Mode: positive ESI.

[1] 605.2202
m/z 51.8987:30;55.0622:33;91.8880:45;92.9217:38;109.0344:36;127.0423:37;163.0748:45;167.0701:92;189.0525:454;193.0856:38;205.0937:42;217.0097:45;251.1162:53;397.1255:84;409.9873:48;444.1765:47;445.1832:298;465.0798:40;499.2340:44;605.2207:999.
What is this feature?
The ion is C28H38NaO13+. Confidence 0.97. tR 160 s.
Peak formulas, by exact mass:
605.2207: precursor
445.1832: C22H30NaO8+
444.1765: C22H29NaO8+•
397.1255: C20H22NaO7+
193.0856: C11H13O3+
189.0525: C9H10NaO3+
167.0701: C9H11O3+
163.0748: C10H11O2+
Structure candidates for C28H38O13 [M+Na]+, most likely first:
5,5'-Dimethoxylariciresinol 4-O-glucoside, COc1cc(CC2COC(c3cc(OC)c(OC4OC(CO)C(O)C(O)C4O)c(OC)c3)C2CO)cc(OC)c1O, p=0.08
COc1cc(CC(CO)C(CO)Cc2cc(OC)c(OC3OC(CO)C(O)C(=O)C3O)c(OC)c2)cc(OC)c1O (in silico), p=0.04
other, p=0.88

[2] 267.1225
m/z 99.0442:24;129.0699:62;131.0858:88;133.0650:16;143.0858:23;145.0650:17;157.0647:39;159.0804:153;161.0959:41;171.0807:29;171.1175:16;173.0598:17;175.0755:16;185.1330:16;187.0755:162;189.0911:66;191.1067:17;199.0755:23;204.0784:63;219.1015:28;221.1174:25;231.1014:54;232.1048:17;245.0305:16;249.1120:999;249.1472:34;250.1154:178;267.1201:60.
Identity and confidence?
Ion C14H19O5+, likely [M+H]+ of C14H18O5; structure open. Confidence 0.94. tR 160 s.
Peak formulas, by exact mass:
267.1201: precursor
249.1120: C14H17O4+ (H2O lost)
231.1014: C14H15O3+ (2 H2O lost)
189.0911: C12H13O2+ (C2H6O3 lost)
187.0755: C12H11O2+ (C2H8O3 lost)
161.0959: C11H13O+
159.0804: C11H11O+
131.0858: C10H11+
129.0699: C10H9+

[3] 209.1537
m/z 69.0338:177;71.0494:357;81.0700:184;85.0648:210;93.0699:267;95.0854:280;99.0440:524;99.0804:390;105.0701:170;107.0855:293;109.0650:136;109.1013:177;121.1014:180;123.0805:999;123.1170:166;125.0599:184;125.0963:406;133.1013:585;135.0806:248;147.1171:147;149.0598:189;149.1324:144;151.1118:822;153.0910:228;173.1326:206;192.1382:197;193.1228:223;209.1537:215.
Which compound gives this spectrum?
The ion is C13H21O2+. Confidence 1.00. tR 163 s.
Peak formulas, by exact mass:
209.1537: precursor
193.1228: C12H17O2+ (CH4 lost)
173.1326: C13H17+ (2 H2O lost)
153.0910: C9H13O2+ (C4H8 lost)
151.1118: C10H15O+ (C3H6O lost)
149.1324: C11H17+ (C2H4O2 lost)
147.1171: C11H15+ (C2H6O2 lost)
135.0806: C9H11O+ (C4H10O lost)
133.1013: C10H13+ (C3H8O2 lost)
125.0963: C8H13O+ (C5H8O lost)
125.0599: C7H9O2+ (C6H12 lost)
123.1170: C9H15+ (C4H6O2 lost)
123.0805: C8H11O+ (C5H10O lost)
121.1014: C9H13+ (C4H8O2 lost)
109.1013: C8H13+
109.0650: C7H9O+
107.0855: C8H11+
105.0701: C8H9+
99.0804: C6H11O+
99.0440: C5H7O2+
95.0854: C7H11+
93.0699: C7H9+
85.0648: C5H9O+
81.0700: C6H9+
71.0494: C4H7O+
69.0338: C4H5O+

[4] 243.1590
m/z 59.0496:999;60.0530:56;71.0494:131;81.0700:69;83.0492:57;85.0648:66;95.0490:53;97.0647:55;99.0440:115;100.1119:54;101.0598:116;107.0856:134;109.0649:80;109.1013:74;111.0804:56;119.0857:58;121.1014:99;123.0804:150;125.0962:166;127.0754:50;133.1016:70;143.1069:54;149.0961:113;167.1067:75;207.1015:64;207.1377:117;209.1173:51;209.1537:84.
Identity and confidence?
The ion is C13H23O4+. Confidence 0.96. tR 164 s.
Peak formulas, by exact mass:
209.1173: C12H17O3+ (CH6O lost)
207.1377: C13H19O2+ (2 H2O lost)
167.1067: C10H15O2+ (C3H8O2 lost)
149.0961: C10H13O+ (C3H10O3 lost)
143.1069: C8H15O2+
133.1016: C10H13+
127.0754: C7H11O2+
125.0962: C8H13O+
123.0804: C8H11O+
121.1014: C9H13+
119.0857: C9H11+
111.0804: C7H11O+
109.1013: C8H13+
109.0649: C7H9O+
107.0856: C8H11+
101.0598: C5H9O2+
99.0440: C5H7O2+
97.0647: C6H9O+
95.0490: C6H7O+
85.0648: C5H9O+
83.0492: C5H7O+
81.0700: C6H9+
71.0494: C4H7O+
59.0496: C3H7O+

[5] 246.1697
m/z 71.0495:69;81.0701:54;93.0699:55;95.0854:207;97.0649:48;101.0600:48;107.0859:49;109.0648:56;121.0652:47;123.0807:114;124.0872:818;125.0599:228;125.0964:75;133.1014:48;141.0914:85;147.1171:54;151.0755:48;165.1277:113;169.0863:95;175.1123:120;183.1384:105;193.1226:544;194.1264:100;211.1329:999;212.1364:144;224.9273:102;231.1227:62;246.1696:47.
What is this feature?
Ion C12H24NO4+, likely [M+NH4]+ of C12H20O4; structure open. Confidence 0.99. tR 164 s.
Peak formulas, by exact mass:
246.1696: precursor
211.1329: C12H19O3+ (H2O + NH3 lost)
193.1226: C12H17O2+ (2 H2O + NH3 lost)
183.1384: C11H19O2+ (CH5NO2 lost)
175.1123: C12H15O+ (H9NO3 lost)
169.0863: C9H13O3+ (C3H11NO lost)
165.1277: C11H17O+ (CH7NO3 lost)
151.0755: C9H11O2+ (C3H13NO2 lost)
147.1171: C11H15+ (CH9NO4 lost)
141.0914: C8H13O2+
133.1014: C10H13+
125.0964: C8H13O+
125.0599: C7H9O2+
123.0807: C8H11O+
121.0652: C8H9O+
109.0648: C7H9O+
107.0859: C8H11+
101.0600: C5H9O2+
97.0649: C6H9O+
95.0854: C7H11+
93.0699: C7H9+
81.0701: C6H9+
71.0495: C4H7O+

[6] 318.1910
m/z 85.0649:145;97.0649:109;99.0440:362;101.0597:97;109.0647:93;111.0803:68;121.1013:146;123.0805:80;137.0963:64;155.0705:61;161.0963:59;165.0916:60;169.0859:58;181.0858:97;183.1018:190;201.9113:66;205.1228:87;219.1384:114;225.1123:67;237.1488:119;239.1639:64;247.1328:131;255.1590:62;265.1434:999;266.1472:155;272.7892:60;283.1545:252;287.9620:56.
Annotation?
Ion C15H28NO6+, likely [M+NH4]+ of C15H24O6; structure open. Confidence 0.95. tR 166 s.
Peak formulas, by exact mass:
283.1545: C15H23O5+ (H2O + NH3 lost)
265.1434: C15H21O4+ (2 H2O + NH3 lost)
255.1590: C14H23O4+ (CH5NO2 lost)
247.1328: C15H19O3+ (H9NO3 lost)
239.1639: C14H23O3+ (CH5NO3 lost)
237.1488: C14H21O3+ (CH7NO3 lost)
225.1123: C12H17O4+ (C3H11NO2 lost)
219.1384: C14H19O2+ (CH9NO4 lost)
205.1228: C13H17O2+
183.1018: C10H15O3+
169.0859: C9H13O3+
165.0916: C10H13O2+
161.0963: C11H13O+
155.0705: C8H11O3+
137.0963: C9H13O+
123.0805: C8H11O+
121.1013: C9H13+
111.0803: C7H11O+
109.0647: C7H9O+
101.0597: C5H9O2+
99.0440: C5H7O2+
97.0649: C6H9O+
85.0649: C5H9O+

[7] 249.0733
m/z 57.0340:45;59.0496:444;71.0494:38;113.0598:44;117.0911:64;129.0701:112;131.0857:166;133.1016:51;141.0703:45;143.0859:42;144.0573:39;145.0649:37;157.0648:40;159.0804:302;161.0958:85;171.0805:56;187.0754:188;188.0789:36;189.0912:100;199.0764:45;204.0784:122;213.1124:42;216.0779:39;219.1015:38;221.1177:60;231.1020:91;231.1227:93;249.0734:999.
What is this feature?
Ion C11H14NaO5+, likely [M+Na]+ of C11H14O5; structure open. This ion alone may not settle the call. Confidence 0.93. tR 167 s.
Peak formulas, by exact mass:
249.0734: precursor
157.0648: C11H9O+ (H5NaO4 lost)
145.0649: C10H9O+
131.0857: C10H11+
129.0701: C10H9+
113.0598: C6H9O2+
71.0494: C4H7O+
59.0496: C3H7O+
57.0340: C3H5O+

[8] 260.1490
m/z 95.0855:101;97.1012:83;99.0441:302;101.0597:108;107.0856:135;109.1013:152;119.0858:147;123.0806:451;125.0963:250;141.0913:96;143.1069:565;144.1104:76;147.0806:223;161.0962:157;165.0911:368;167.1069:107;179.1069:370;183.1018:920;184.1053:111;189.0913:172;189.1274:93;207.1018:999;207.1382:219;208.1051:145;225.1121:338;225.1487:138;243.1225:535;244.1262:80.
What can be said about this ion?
The ion is C12H22NO5+. Confidence 1.00. tR 167 s.
Peak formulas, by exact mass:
243.1225: C12H19O5+ (NH3 lost)
225.1121: C12H17O4+ (H2O + NH3 lost)
207.1018: C12H15O3+ (2 H2O + NH3 lost)
189.0913: C12H13O2+ (H9NO3 lost)
183.1018: C10H15O3+ (C2H7NO2 lost)
179.1069: C11H15O2+ (CH7NO3 lost)
167.1069: C10H15O2+ (C2H7NO3 lost)
165.0911: C10H13O2+ (C2H9NO3 lost)
161.0962: C11H13O+ (CH9NO4 lost)
147.0806: C10H11O+
143.1069: C8H15O2+
141.0913: C8H13O2+
125.0963: C8H13O+
123.0806: C8H11O+
119.0858: C9H11+
109.1013: C8H13+
107.0856: C8H11+
101.0597: C5H9O2+
99.0441: C5H7O2+
97.1012: C7H13+
95.0855: C7H11+

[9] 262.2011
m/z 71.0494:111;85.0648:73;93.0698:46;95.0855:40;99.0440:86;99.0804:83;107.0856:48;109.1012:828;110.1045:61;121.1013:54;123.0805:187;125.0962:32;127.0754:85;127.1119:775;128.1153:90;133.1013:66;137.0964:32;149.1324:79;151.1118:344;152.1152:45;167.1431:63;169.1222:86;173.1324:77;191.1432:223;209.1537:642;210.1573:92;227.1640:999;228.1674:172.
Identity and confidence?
Ion C13H28NO4+, likely [M+NH4]+ of C13H24O4; structure open. Confidence 0.99. tR 169 s.
Peak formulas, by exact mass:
227.1640: C13H23O3+ (H2O + NH3 lost)
209.1537: C13H21O2+ (2 H2O + NH3 lost)
191.1432: C13H19O+ (H9NO3 lost)
173.1324: C13H17+ (H11NO4 lost)
169.1222: C10H17O2+ (C3H11NO2 lost)
167.1431: C11H19O+ (C2H9NO3 lost)
151.1118: C10H15O+
149.1324: C11H17+
133.1013: C10H13+
127.1119: C8H15O+
127.0754: C7H11O2+
123.0805: C8H11O+
121.1013: C9H13+
109.1012: C8H13+
107.0856: C8H11+
99.0804: C6H11O+
99.0440: C5H7O2+
93.0698: C7H9+
85.0648: C5H9O+
71.0494: C4H7O+
Structure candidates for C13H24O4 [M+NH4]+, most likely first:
CC(=O)CCC(O)C1(C)CCC(C(C)(C)O)O1, p=0.11
other, p=0.89

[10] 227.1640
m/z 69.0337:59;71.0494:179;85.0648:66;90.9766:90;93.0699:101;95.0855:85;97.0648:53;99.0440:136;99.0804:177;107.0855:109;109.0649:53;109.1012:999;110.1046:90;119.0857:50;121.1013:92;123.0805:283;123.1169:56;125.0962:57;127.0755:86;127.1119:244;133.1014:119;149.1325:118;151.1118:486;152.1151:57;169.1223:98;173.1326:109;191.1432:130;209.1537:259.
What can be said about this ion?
The ion is C13H23O3+. Confidence 1.00. tR 169 s.
Peak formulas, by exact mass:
209.1537: C13H21O2+ (H2O lost)
191.1432: C13H19O+ (2 H2O lost)
173.1326: C13H17+ (3 H2O lost)
169.1223: C10H17O2+ (C3H6O lost)
151.1118: C10H15O+ (C3H8O2 lost)
149.1325: C11H17+ (C2H6O3 lost)
133.1014: C10H13+ (C3H10O3 lost)
127.1119: C8H15O+
127.0755: C7H11O2+
125.0962: C8H13O+
123.1169: C9H15+
123.0805: C8H11O+
121.1013: C9H13+
119.0857: C9H11+
109.1012: C8H13+
109.0649: C7H9O+
107.0855: C8H11+
99.0804: C6H11O+
99.0440: C5H7O2+
97.0648: C6H9O+
95.0855: C7H11+
93.0699: C7H9+
85.0648: C5H9O+
71.0494: C4H7O+
69.0337: C4H5O+

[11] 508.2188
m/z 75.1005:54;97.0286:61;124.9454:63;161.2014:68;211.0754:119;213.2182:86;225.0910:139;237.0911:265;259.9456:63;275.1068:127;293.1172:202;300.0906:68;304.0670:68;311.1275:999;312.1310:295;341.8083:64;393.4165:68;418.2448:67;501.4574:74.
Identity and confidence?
Unknown. tR 170 s.

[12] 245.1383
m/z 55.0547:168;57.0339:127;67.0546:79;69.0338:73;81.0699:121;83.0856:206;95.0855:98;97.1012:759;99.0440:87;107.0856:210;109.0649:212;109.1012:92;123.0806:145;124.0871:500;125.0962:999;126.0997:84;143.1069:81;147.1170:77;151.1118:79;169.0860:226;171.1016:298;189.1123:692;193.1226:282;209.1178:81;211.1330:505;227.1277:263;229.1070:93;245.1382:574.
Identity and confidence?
The ion is C12H21O5+. Confidence 1.00. tR 171 s.
Peak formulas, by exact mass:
245.1382: precursor
229.1070: C11H17O5+ (CH4 lost)
227.1277: C12H19O4+ (H2O lost)
209.1178: C12H17O3+ (2 H2O lost)
189.1123: C9H17O4+ (C3H4O lost)
171.1016: C9H15O3+ (C3H6O2 lost)
169.0860: C9H13O3+ (C3H8O2 lost)
151.1118: C10H15O+ (C2H6O4 lost)
147.1170: C11H15+ (CH6O5 lost)
143.1069: C8H15O2+
125.0962: C8H13O+
123.0806: C8H11O+
109.1012: C8H13+
109.0649: C7H9O+
107.0856: C8H11+
99.0440: C5H7O2+
97.1012: C7H13+
95.0855: C7H11+
83.0856: C6H11+
81.0699: C6H9+
69.0338: C4H5O+
67.0546: C5H7+
57.0339: C3H5O+
55.0547: C4H7+

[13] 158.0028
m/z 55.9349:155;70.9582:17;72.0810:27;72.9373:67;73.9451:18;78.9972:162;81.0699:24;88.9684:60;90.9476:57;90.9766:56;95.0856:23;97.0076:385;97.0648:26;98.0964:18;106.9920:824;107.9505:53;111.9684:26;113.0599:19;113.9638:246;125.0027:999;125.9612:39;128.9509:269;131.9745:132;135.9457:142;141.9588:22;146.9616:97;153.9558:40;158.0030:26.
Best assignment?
Unknown. tR 173 s.

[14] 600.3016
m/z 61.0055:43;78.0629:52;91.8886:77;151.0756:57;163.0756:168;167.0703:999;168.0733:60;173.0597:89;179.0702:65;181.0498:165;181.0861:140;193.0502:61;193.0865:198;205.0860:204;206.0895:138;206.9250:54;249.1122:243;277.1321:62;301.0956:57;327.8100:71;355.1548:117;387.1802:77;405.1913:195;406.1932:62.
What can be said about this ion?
Ion C29H46NO12+, likely [M+NH4]+ of C29H42O12; structure open. Confidence 0.94. tR 175 s.
Peak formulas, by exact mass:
405.1913: C22H29O7+
249.1122: C14H17O4+
205.0860: C12H13O3+
193.0865: C11H13O3+
193.0502: C10H9O4+
181.0861: C10H13O3+
181.0498: C9H9O4+
179.0702: C10H11O3+
173.0597: C11H9O2+
167.0703: C9H11O3+
163.0756: C10H11O2+
151.0756: C9H11O2+

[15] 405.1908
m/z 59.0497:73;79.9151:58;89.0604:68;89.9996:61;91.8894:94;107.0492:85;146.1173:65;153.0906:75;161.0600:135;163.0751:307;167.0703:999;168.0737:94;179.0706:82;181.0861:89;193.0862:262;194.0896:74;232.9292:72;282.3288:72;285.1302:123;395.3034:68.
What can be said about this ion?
The ion is C22H29O7+. Confidence 0.98. tR 176 s.
Peak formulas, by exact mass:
193.0862: C11H13O3+
181.0861: C10H13O3+
179.0706: C10H11O3+
167.0703: C9H11O3+
163.0751: C10H11O2+
161.0600: C10H9O2+
153.0906: C9H13O2+
107.0492: C7H7O+
89.0604: C4H9O2+
59.0497: C3H7O+
Structure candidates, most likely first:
COc1cc(CCC(=O)CC(O)CCc2cc(OC)c(O)c(OC)c2)ccc1O as [M+H]+, p=0.09
5,5'-Dimethoxysecoisolariciresinol, COc1cc(CC(CO)C(CO)Cc2cc(OC)c(O)c(OC)c2)cc(OC)c1O as [M+H-H2O]+, p=0.04
COc1cc(CC(O)C(O)CC(O)CCc2cc(OC)c(O)c(OC)c2)ccc1O as [M+H-H2O]+, p=0.04
other, p=0.83

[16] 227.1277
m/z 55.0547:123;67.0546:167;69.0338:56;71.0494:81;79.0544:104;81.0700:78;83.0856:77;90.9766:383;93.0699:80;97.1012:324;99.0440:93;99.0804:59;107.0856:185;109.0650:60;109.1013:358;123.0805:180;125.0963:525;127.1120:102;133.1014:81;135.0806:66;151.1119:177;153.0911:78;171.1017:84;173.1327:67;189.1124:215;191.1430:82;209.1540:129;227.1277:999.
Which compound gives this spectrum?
The ion is C12H19O4+. May be an in-source fragment. Confidence 0.99. tR 176 s.
Peak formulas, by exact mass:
227.1277: precursor
189.1124: C9H17O4+ (C3H2 lost)
171.1017: C9H15O3+ (C3H4O lost)
153.0911: C9H13O2+ (C3H6O2 lost)
151.1119: C10H15O+ (C2H4O3 lost)
135.0806: C9H11O+ (C3H8O3 lost)
133.1014: C10H13+ (C2H6O4 lost)
127.1120: C8H15O+
125.0963: C8H13O+
123.0805: C8H11O+
109.1013: C8H13+
109.0650: C7H9O+
107.0856: C8H11+
99.0804: C6H11O+
99.0440: C5H7O2+
97.1012: C7H13+
93.0699: C7H9+
83.0856: C6H11+
81.0700: C6H9+
79.0544: C6H7+
71.0494: C4H7O+
69.0338: C4H5O+
67.0546: C5H7+
55.0547: C4H7+

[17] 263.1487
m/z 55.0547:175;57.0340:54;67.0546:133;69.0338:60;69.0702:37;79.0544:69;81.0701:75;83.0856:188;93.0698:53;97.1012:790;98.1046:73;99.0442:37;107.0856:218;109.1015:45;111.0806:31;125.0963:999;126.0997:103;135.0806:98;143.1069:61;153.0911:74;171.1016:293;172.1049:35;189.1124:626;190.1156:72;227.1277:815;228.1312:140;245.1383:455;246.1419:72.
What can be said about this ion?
[M+H]+ of C12H22O6. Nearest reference: MG 9:1;O2; the fit is partial. tR 176 s.
Peak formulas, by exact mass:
245.1383: C12H21O5+ (H2O lost)
227.1277: C12H19O4+ (2 H2O lost)
189.1124: C9H17O4+ (C3H6O2 lost)
171.1016: C9H15O3+ (C3H8O3 lost)
153.0911: C9H13O2+
143.1069: C8H15O2+
135.0806: C9H11O+
125.0963: C8H13O+
111.0806: C7H11O+
109.1015: C8H13+
107.0856: C8H11+
97.1012: C7H13+
93.0698: C7H9+
83.0856: C6H11+
81.0701: C6H9+
79.0544: C6H7+
69.0702: C5H9+
69.0338: C4H5O+
67.0546: C5H7+
57.0340: C3H5O+
55.0547: C4H7+

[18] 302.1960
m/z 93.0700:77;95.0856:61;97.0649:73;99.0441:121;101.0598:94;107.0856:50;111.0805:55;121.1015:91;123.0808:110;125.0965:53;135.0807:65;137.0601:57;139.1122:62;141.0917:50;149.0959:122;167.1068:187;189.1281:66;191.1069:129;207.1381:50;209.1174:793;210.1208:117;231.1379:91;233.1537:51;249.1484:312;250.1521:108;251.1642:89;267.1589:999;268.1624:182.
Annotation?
The ion is C15H28NO5+. Confidence 1.00. tR 178 s.
Peak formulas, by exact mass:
267.1589: C15H23O4+ (H2O + NH3 lost)
249.1484: C15H21O3+ (2 H2O + NH3 lost)
231.1379: C15H19O2+ (H9NO3 lost)
209.1174: C12H17O3+ (C3H11NO2 lost)
207.1381: C13H19O2+ (C2H9NO3 lost)
191.1069: C12H15O2+
189.1281: C13H17O+
167.1068: C10H15O2+
149.0959: C10H13O+
141.0917: C8H13O2+
139.1122: C9H15O+
137.0601: C8H9O2+
135.0807: C9H11O+
125.0965: C8H13O+
123.0808: C8H11O+
121.1015: C9H13+
111.0805: C7H11O+
107.0856: C8H11+
101.0598: C5H9O2+
99.0441: C5H7O2+
97.0649: C6H9O+
95.0856: C7H11+
93.0700: C7H9+

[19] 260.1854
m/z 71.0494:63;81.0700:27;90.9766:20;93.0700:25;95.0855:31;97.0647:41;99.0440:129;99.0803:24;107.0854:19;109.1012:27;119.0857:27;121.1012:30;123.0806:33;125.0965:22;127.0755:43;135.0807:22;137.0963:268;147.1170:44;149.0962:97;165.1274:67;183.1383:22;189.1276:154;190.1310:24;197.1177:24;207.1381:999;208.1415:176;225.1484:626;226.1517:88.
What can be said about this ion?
Ion C13H26NO4+, likely [M+NH4]+ of C13H22O4; structure open. Confidence 0.99. tR 178 s.
Peak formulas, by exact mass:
225.1484: C13H21O3+ (H2O + NH3 lost)
207.1381: C13H19O2+ (2 H2O + NH3 lost)
189.1276: C13H17O+ (H9NO3 lost)
165.1274: C11H17O+ (C2H9NO3 lost)
149.0962: C10H13O+
147.1170: C11H15+
137.0963: C9H13O+
127.0755: C7H11O2+
99.0440: C5H7O2+
97.0647: C6H9O+
71.0494: C4H7O+

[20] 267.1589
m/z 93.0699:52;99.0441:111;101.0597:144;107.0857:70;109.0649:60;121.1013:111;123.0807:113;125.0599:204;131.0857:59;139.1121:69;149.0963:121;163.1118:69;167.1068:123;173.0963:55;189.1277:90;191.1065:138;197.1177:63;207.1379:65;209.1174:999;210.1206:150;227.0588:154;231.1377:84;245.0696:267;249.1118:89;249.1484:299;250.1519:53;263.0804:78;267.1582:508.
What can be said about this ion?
The ion is C15H23O4+. Confidence 1.00. tR 181 s.
Peak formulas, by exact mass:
267.1582: precursor
249.1484: C15H21O3+ (H2O lost)
231.1377: C15H19O2+ (2 H2O lost)
209.1174: C12H17O3+ (C3H6O lost)
207.1379: C13H19O2+ (C2H4O2 lost)
197.1177: C11H17O3+ (C4H6O lost)
191.1065: C12H15O2+ (C3H8O2 lost)
189.1277: C13H17O+ (C2H6O3 lost)
173.0963: C12H13O+ (C3H10O3 lost)
167.1068: C10H15O2+
163.1118: C11H15O+
149.0963: C10H13O+
139.1121: C9H15O+
131.0857: C10H11+
125.0599: C7H9O2+
123.0807: C8H11O+
121.1013: C9H13+
109.0649: C7H9O+
107.0857: C8H11+
101.0597: C5H9O2+
99.0441: C5H7O2+
93.0699: C7H9+

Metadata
Source: Homo sapiens
MS platform: Q Exactive
Material: stool
Method: positive mode, Q Exactive
Clinical group: schizophrenia
Data set: Schizophrenia and aging study
